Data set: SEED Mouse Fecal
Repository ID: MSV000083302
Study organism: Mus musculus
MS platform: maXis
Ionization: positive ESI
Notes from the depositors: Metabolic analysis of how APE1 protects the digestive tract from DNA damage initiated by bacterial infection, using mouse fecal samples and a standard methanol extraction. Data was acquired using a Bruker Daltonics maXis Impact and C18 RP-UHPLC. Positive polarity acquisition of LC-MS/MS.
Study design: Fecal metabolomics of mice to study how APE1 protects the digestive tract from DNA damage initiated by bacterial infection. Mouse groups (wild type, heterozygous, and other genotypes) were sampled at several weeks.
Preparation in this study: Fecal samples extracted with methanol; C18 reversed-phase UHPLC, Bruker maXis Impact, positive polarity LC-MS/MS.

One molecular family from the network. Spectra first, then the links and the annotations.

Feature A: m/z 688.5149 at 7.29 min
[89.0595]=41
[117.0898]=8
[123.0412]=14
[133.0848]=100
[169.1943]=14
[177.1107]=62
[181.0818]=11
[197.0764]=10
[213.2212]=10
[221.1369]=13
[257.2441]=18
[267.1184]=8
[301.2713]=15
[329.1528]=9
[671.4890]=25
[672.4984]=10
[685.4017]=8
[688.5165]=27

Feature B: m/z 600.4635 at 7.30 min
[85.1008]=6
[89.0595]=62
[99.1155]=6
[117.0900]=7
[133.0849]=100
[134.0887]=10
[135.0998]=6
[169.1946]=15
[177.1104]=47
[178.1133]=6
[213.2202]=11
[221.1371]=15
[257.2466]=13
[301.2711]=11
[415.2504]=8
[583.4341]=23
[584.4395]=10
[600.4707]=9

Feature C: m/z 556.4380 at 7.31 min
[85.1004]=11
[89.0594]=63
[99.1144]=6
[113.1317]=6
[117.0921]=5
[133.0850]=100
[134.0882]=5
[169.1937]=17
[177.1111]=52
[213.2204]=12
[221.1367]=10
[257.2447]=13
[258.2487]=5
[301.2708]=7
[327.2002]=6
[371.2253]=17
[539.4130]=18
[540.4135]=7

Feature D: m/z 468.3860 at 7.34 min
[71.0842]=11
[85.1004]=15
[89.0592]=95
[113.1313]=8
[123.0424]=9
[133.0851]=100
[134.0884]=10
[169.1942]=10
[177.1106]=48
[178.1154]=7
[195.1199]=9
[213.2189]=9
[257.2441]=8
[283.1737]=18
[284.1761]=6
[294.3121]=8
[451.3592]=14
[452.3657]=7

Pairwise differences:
B - C: 44.0255 (+C2H4O)
A - B: 88.0514 (+C4H8O2)
C - D: 88.0520 (+C4H8O2)

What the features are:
B: Level 3: C30H62O10 | [M+NH4]+ | Polidocanol or isomer | O(CCOCCCCCCCCCCCC)CCOCCOCCOCCOCCOCCOCCOCCO The spectrum does not place double bonds or branches.
C: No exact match. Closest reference: Polidocanol, CCCCCCCCCCCCOCCOCCOCCOCCOCCOCCOCCOCCOCCO ([M+NH4]+ 600.4681), shifted by -44.0262 (-C2H4O). That gives C28H58O9 ([M+NH4]+). Treat the relationship as a lead only.
A: B +C4H8O2, so C34H70O12 as [M+NH4]+; structure inferred from the neighbour only.
D: Propagated from C (-C4H8O2): C24H50O7 as [M+NH4]+.
